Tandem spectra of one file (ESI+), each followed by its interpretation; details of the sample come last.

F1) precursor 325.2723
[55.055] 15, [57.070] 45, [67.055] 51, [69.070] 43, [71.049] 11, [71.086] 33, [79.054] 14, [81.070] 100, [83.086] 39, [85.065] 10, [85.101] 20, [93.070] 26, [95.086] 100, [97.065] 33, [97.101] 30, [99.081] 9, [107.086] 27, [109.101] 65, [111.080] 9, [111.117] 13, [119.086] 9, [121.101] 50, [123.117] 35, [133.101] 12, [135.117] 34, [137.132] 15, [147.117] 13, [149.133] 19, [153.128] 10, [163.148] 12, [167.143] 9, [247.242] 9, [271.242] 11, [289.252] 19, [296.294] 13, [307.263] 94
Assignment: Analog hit: FA 16:1 | [M+H]+ | delta +70.0419 | +C4H6O. (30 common, 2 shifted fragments) That gives C20H36O3 ([M+H]+). Treat the relationship as a lead only. RT = 333 s.
Peak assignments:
- 307.263 C20H35O2+
- 289.252 C20H33O+
- 167.143 C11H19O+
- 163.148 C12H19+
- 153.128 C10H17O+
- 149.133 C11H17+
- 137.132 C10H17+
- 135.117 C10H15+
- 123.117 C9H15+
- 111.117 C8H15+
- 111.080 C7H11O+
- 109.101 C8H13+
- 107.086 C8H11+
- 99.081 C6H11O+
- 97.101 C7H13+
- 97.065 C6H9O+
- 95.086 C7H11+
- 93.070 C7H9+
- 85.101 C6H13+
- 85.065 C5H9O+
- 83.086 C6H11+
- 81.070 C6H9+
- 79.054 C6H7+
- 71.086 C5H11+
- 71.049 C4H7O+
- 69.070 C5H9+
- 67.055 C5H7+
- 57.070 C4H9+
- 55.055 C4H7+

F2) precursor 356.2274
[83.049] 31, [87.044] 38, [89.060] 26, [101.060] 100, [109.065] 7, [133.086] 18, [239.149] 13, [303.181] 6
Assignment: Ion C15H34NO8+, likely [M+NH4]+ of C15H30O8; structure open. RT = 114 s.
Peak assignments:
- 303.181 C15H27O6+
- 239.149 C10H23O6+
- 133.086 C6H13O3+
- 109.065 C7H9O+
- 101.060 C5H9O2+
- 89.060 C4H9O2+
- 87.044 C4H7O2+
- 83.049 C5H7O+

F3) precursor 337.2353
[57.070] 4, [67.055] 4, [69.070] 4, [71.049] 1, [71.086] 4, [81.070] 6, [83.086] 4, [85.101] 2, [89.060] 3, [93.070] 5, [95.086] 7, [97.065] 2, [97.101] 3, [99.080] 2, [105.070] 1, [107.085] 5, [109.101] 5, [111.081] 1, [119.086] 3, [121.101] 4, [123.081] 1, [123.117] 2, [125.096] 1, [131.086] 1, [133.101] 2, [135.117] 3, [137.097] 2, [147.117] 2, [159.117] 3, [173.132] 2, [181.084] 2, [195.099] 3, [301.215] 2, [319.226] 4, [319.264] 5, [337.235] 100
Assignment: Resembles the [M+H-H2O]+ spectrum of FA 18:2;O (m/z 279.2319); the precursor differs by +C2H2O2. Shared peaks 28, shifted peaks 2. That gives C20H33O4+. Treat the relationship as a lead only. RT = 307 s.
Peak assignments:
- 337.235 C20H33O4+ precursor
- 319.226 C20H31O3+
- 301.215 C20H29O2+
- 173.132 C13H17+
- 159.117 C12H15+
- 147.117 C11H15+
- 135.117 C10H15+
- 133.101 C10H13+
- 131.086 C10H11+
- 123.117 C9H15+
- 119.086 C9H11+
- 111.081 C7H11O+
- 109.101 C8H13+
- 107.085 C8H11+
- 105.070 C8H9+
- 99.080 C6H11O+
- 97.101 C7H13+
- 97.065 C6H9O+
- 95.086 C7H11+
- 93.070 C7H9+
- 83.086 C6H11+
- 81.070 C6H9+
- 71.086 C5H11+
- 69.070 C5H9+
- 67.055 C5H7+
- 57.070 C4H9+

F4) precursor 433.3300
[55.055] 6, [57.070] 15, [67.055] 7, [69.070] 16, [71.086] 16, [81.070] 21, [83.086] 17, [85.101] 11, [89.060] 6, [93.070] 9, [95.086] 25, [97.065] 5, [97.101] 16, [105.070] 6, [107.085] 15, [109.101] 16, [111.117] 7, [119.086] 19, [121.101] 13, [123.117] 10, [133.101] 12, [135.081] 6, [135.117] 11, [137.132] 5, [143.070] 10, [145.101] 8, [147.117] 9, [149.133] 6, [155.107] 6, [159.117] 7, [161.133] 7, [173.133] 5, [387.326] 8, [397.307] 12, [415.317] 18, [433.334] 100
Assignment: Level 3: related to the [M+H-H2O]+ ion of cholestan-6-oxo-3,5-diol (LMST01010126), CC(C)CCCC(C)C1CCC2C3CC(=O)C4(O)CC(O)CCC4(C)C3CCC12C, with +O2 (+31.9898 Da). (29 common, 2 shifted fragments) That gives C27H45O4+. The link is tentative. RT = 336 s.
Peak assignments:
- 433.334 C27H45O4+ precursor
- 173.133 C13H17+
- 161.133 C12H17+
- 159.117 C12H15+
- 155.107 C9H15O2+
- 149.133 C11H17+
- 147.117 C11H15+
- 145.101 C11H13+
- 135.117 C10H15+
- 135.081 C9H11O+
- 133.101 C10H13+
- 123.117 C9H15+
- 119.086 C9H11+
- 111.117 C8H15+
- 109.101 C8H13+
- 107.085 C8H11+
- 105.070 C8H9+
- 97.101 C7H13+
- 95.086 C7H11+
- 93.070 C7H9+
- 83.086 C6H11+
- 81.070 C6H9+
- 71.086 C5H11+
- 69.070 C5H9+
- 67.055 C5H7+
- 57.070 C4H9+
- 55.055 C4H7+

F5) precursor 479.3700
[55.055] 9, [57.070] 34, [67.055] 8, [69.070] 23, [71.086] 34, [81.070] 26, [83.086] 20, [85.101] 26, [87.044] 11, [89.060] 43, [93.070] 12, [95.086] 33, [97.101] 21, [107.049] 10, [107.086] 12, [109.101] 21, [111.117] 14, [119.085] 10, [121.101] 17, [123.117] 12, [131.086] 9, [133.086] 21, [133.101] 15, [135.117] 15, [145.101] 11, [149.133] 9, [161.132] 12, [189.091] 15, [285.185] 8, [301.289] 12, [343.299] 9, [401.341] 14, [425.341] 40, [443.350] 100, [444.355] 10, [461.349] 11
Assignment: Ion C29H51O5+, likely [M+H]+ of C29H50O5; structure open. RT = 344 s.
Peak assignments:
- 443.350 C29H47O3+
- 425.341 C29H45O2+
- 401.341 C27H45O2+
- 343.299 C24H39O+
- 301.289 C22H37+
- 189.091 C12H13O2+
- 161.132 C12H17+
- 149.133 C11H17+
- 145.101 C11H13+
- 135.117 C10H15+
- 133.101 C10H13+
- 131.086 C10H11+
- 123.117 C9H15+
- 119.085 C9H11+
- 111.117 C8H15+
- 109.101 C8H13+
- 107.086 C8H11+
- 107.049 C7H7O+
- 97.101 C7H13+
- 95.086 C7H11+
- 93.070 C7H9+
- 87.044 C4H7O2+
- 85.101 C6H13+
- 83.086 C6H11+
- 81.070 C6H9+
- 71.086 C5H11+
- 69.070 C5H9+
- 67.055 C5H7+
- 57.070 C4H9+
- 55.055 C4H7+

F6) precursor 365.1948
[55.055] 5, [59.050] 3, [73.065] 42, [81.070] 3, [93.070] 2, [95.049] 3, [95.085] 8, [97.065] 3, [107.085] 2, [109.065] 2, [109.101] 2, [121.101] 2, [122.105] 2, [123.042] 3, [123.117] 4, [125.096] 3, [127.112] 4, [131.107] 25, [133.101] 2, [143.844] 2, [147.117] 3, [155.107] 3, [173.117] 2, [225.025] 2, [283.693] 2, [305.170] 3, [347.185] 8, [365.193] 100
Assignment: Tentative composition C20H29O6+. RT = 203 s.
Peak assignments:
- 365.193 C20H29O6+ precursor
- 347.185 C20H27O5+
- 173.117 C9H17O3+
- 155.107 C9H15O2+
- 147.117 C11H15+
- 133.101 C10H13+
- 131.107 C7H15O2+
- 127.112 C8H15O+
- 125.096 C8H13O+
- 123.117 C9H15+
- 109.101 C8H13+
- 109.065 C7H9O+
- 107.085 C8H11+
- 97.065 C6H9O+
- 95.085 C7H11+
- 95.049 C6H7O+
- 93.070 C7H9+
- 81.070 C6H9+
- 73.065 C4H9O+
- 59.050 C3H7O+
- 55.055 C4H7+

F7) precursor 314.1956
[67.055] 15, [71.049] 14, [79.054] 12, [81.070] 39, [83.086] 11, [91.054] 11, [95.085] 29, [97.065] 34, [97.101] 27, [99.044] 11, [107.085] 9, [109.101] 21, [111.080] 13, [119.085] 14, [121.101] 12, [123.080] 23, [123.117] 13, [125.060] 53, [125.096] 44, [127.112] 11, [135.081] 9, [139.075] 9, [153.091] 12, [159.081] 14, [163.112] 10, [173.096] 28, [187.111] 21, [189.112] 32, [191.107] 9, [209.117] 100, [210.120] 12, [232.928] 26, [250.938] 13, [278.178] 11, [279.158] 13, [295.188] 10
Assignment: Tentative composition C16H28NO5+. RT = 199 s.
Peak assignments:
- 279.158 C16H23O4+
- 209.117 C12H17O3+
- 189.112 C9H17O4+
- 187.111 C13H15O+
- 163.112 C11H15O+
- 159.081 C11H11O+
- 153.091 C9H13O2+
- 139.075 C8H11O2+
- 135.081 C9H11O+
- 127.112 C8H15O+
- 125.096 C8H13O+
- 125.060 C7H9O2+
- 123.117 C9H15+
- 123.080 C8H11O+
- 119.085 C9H11+
- 111.080 C7H11O+
- 109.101 C8H13+
- 107.085 C8H11+
- 99.044 C5H7O2+
- 97.101 C7H13+
- 97.065 C6H9O+
- 95.085 C7H11+
- 91.054 C7H7+
- 83.086 C6H11+
- 81.070 C6H9+
- 79.054 C6H7+
- 71.049 C4H7O+
- 67.055 C5H7+

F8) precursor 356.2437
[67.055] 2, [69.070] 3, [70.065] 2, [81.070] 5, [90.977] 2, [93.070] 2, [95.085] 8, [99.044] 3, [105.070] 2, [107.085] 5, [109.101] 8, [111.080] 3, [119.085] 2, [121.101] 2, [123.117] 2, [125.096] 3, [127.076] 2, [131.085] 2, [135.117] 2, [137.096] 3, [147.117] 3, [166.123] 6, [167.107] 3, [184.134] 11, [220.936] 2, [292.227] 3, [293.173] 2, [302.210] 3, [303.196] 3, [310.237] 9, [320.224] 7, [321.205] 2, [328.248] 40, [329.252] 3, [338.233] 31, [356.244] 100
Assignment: Ion formula C19H34NO5+; adduct and structure open. RT = 243 s.
Peak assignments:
- 356.244 C19H34NO5+ precursor
- 338.233 C19H32NO4+
- 328.248 C18H34NO4+
- 321.205 C19H29O4+
- 320.224 C19H30NO3+
- 310.237 C18H32NO3+
- 303.196 C19H27O3+
- 302.210 C19H28NO2+
- 293.173 C17H25O4+
- 292.227 C18H30NO2+
- 184.134 C10H18NO2+
- 167.107 C10H15O2+
- 166.123 C10H16NO+
- 147.117 C11H15+
- 137.096 C9H13O+
- 135.117 C10H15+
- 131.085 C10H11+
- 127.076 C7H11O2+
- 125.096 C8H13O+
- 123.117 C9H15+
- 119.085 C9H11+
- 111.080 C7H11O+
- 109.101 C8H13+
- 107.085 C8H11+
- 105.070 C8H9+
- 99.044 C5H7O2+
- 95.085 C7H11+
- 93.070 C7H9+
- 81.070 C6H9+
- 70.065 C4H8N+
- 69.070 C5H9+
- 67.055 C5H7+

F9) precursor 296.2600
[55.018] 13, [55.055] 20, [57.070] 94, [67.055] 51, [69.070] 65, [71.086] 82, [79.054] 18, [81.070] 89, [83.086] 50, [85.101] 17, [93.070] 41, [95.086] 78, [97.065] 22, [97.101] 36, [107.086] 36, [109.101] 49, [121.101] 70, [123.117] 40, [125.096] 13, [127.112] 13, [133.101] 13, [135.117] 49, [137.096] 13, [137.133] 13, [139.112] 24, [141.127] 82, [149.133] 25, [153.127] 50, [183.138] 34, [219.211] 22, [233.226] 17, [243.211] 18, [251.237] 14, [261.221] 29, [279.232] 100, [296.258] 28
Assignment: Ion formula C18H34NO2+; adduct and structure open. RT = 311 s.
Peak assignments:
- 296.258 C18H34NO2+ precursor
- 279.232 C18H31O2+
- 261.221 C18H29O+
- 251.237 C17H31O+
- 243.211 C18H27+
- 233.226 C17H29+
- 219.211 C16H27+
- 183.138 C11H19O2+
- 153.127 C10H17O+
- 149.133 C11H17+
- 141.127 C9H17O+
- 139.112 C9H15O+
- 137.133 C10H17+
- 137.096 C9H13O+
- 135.117 C10H15+
- 133.101 C10H13+
- 127.112 C8H15O+
- 125.096 C8H13O+
- 123.117 C9H15+
- 109.101 C8H13+
- 107.086 C8H11+
- 97.101 C7H13+
- 97.065 C6H9O+
- 95.086 C7H11+
- 93.070 C7H9+
- 85.101 C6H13+
- 83.086 C6H11+
- 81.070 C6H9+
- 79.054 C6H7+
- 71.086 C5H11+
- 69.070 C5H9+
- 67.055 C5H7+
- 57.070 C4H9+
- 55.055 C4H7+
- 55.018 C3H3O+

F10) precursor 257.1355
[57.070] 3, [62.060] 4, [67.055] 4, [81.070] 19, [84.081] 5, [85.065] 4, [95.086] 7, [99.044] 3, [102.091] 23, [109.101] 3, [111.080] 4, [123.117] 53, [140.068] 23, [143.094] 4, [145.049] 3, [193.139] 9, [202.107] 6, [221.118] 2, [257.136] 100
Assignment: Ion C11H22NaO5+, likely [M+Na]+ of C11H22O5; structure open. Another ion of the same compound would help confirm this. RT = 137 s.
Peak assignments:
- 257.136 C11H22NaO5+ precursor
- 145.049 C6H9O4+
- 123.117 C9H15+
- 111.080 C7H11O+
- 109.101 C8H13+
- 99.044 C5H7O2+
- 95.086 C7H11+
- 85.065 C5H9O+
- 81.070 C6H9+
- 67.055 C5H7+
- 57.070 C4H9+

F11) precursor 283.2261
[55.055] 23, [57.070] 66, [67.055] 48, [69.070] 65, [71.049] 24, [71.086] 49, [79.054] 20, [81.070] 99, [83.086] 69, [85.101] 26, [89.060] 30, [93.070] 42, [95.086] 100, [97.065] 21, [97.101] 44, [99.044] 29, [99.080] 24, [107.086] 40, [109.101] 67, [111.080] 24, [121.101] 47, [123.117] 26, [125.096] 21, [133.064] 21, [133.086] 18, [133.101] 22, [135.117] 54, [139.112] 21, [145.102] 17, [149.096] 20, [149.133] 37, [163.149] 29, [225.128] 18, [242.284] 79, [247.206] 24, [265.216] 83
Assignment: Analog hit: FA 16:1 | [M+H]+ | delta +27.9949 | +CO. (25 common, 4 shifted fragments) That gives C17H30O3 ([M+H]+). The scaffold is a hypothesis. RT = 274 s.
Peak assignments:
- 265.216 C17H29O2+
- 247.206 C17H27O+
- 163.149 C12H19+
- 149.133 C11H17+
- 149.096 C10H13O+
- 139.112 C9H15O+
- 135.117 C10H15+
- 125.096 C8H13O+
- 123.117 C9H15+
- 111.080 C7H11O+
- 109.101 C8H13+
- 107.086 C8H11+
- 99.080 C6H11O+
- 99.044 C5H7O2+
- 97.101 C7H13+
- 97.065 C6H9O+
- 95.086 C7H11+
- 93.070 C7H9+
- 85.101 C6H13+
- 83.086 C6H11+
- 81.070 C6H9+
- 79.054 C6H7+
- 71.086 C5H11+
- 71.049 C4H7O+
- 69.070 C5H9+
- 67.055 C5H7+
- 57.070 C4H9+
- 55.055 C4H7+

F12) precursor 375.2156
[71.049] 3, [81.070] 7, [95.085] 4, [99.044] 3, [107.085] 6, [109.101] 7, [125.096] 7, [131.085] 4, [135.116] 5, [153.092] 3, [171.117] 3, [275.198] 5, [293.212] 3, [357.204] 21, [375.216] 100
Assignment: Ion formula C20H32NaO5+; adduct and structure open. Class: Fatty Acyls. RT = 234 s.
Peak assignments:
- 375.216 C20H32NaO5+ precursor
- 357.204 C20H30NaO4+
- 293.212 C18H29O3+
- 275.198 C16H28NaO2+
- 171.117 C13H15+
- 153.092 C9H13O2+
- 135.116 C10H15+
- 131.085 C10H11+
- 125.096 C8H13O+
- 109.101 C8H13+
- 107.085 C8H11+
- 99.044 C5H7O2+
- 95.085 C7H11+
- 81.070 C6H9+
- 71.049 C4H7O+

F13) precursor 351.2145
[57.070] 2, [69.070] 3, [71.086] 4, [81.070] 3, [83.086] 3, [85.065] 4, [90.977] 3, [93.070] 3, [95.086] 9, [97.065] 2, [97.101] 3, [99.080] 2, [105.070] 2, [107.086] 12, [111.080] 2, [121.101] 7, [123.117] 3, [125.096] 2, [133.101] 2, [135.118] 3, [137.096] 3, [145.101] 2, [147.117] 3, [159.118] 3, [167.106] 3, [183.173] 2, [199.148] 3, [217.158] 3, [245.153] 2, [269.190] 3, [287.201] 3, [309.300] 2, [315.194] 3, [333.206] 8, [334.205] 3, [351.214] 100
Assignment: Ion formula C18H32NaO5+; adduct and structure open. Another ion of the same compound would help confirm this. RT = 278 s.
Peak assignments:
- 351.214 C18H32NaO5+ precursor
- 333.206 C18H30NaO4+
- 245.153 C16H21O2+
- 217.158 C15H21O+
- 199.148 C15H19+
- 183.173 C12H23O+
- 167.106 C10H15O2+
- 159.118 C12H15+
- 147.117 C11H15+
- 145.101 C11H13+
- 137.096 C9H13O+
- 135.118 C10H15+
- 133.101 C10H13+
- 125.096 C8H13O+
- 123.117 C9H15+
- 111.080 C7H11O+
- 107.086 C8H11+
- 105.070 C8H9+
- 99.080 C6H11O+
- 97.101 C7H13+
- 97.065 C6H9O+
- 95.086 C7H11+
- 93.070 C7H9+
- 85.065 C5H9O+
- 83.086 C6H11+
- 81.070 C6H9+
- 71.086 C5H11+
- 69.070 C5H9+
- 57.070 C4H9+

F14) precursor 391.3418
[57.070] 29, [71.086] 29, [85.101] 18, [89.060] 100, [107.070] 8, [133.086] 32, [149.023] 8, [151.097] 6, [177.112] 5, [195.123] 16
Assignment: Ion formula C22H47O5+; adduct and structure open. Class: Organooxygen compounds. RT = 344 s.
Peak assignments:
- 195.123 C8H19O5+
- 151.097 C6H15O4+
- 107.070 C4H11O3+
- 85.101 C6H13+
- 71.086 C5H11+
- 57.070 C4H9+

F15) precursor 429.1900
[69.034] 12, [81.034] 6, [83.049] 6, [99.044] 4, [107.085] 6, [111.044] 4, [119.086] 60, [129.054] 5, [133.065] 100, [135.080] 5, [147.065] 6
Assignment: Ion formula C24H29O7+; adduct and structure open. RT = 263 s.
Peak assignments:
- 147.065 C6H11O4+
- 135.080 C9H11O+
- 133.065 C9H9O+
- 129.054 C6H9O3+
- 119.086 C9H11+
- 111.044 C6H7O2+
- 107.085 C8H11+
- 99.044 C5H7O2+
- 83.049 C5H7O+
- 81.034 C5H5O+
- 69.034 C4H5O+

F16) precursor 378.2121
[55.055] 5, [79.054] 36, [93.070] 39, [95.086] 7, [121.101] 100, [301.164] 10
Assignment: Ion C17H32NO8+, likely [M+NH4]+ of C17H28O8; structure open. Class: Carboxylic acids and derivatives. RT = 258 s.
Peak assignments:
- 301.164 C15H25O6+
- 95.086 C7H11+
- 93.070 C7H9+
- 79.054 C6H7+
- 55.055 C4H7+
Candidates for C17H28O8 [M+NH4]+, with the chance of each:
- 0.21 4,6,8-triacetyloxynonan-2-yl acetate, CC(=O)OC(C)CC(CC(CC(C)OC(C)=O)OC(C)=O)OC(C)=O
- 0.14 [5-acetyloxy-3,3-bis(2-acetyloxyethyl)pentyl] acetate, CC(=O)OCCC(CCOC(C)=O)(CCOC(C)=O)CCOC(C)=O
- 0.06 [(2R,3R,4R,5S)-3,4,5-triacetyloxynonan-2-yl] acetate, CCCCC(OC(C)=O)C(OC(C)=O)C(OC(C)=O)C(C)OC(C)=O
- 0.59 something else

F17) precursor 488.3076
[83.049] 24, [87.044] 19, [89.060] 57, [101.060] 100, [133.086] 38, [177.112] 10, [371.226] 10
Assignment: Ion C21H46NO11+, likely [M+NH4]+ of C21H42O11; structure open. RT = 138 s.
Peak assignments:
- 371.226 C16H35O9+
- 177.112 C8H17O4+
- 133.086 C6H13O3+
- 101.060 C5H9O2+
- 89.060 C4H9O2+
- 87.044 C4H7O2+
- 83.049 C5H7O+

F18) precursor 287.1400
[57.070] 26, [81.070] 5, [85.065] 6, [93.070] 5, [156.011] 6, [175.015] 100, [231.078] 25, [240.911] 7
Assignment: Ion C14H24O4P+, likely [M+H]+ of C14H23O4P; structure open. RT = 230 s.
Peak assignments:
- 231.078 C10H16O4P+
- 175.015 C6H8O4P+
- 93.070 C7H9+
- 85.065 C5H9O+
- 81.070 C6H9+
- 57.070 C4H9+
Candidates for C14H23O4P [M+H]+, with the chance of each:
- 0.30 (2,4-ditert-butylphenyl) dihydrogen phosphate, CC(C)(C)c1ccc(OP(=O)(O)O)c(C(C)(C)C)c1
- 0.20 (3,5-ditert-butylphenyl) dihydrogen phosphate, CC(C)(C)c1cc(OP(=O)(O)O)cc(C(C)(C)C)c1
- 0.50 something else

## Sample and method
Species: Homo sapiens
Mass spectrometer: Q Exactive
Preparation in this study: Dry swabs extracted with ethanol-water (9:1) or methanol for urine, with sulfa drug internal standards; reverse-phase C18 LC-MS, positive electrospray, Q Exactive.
Run details: method: C18 positive ESI, Q Exactive
Project: Amerindians UrbanizationGradient
Keywords: feces, urine, skin, urban
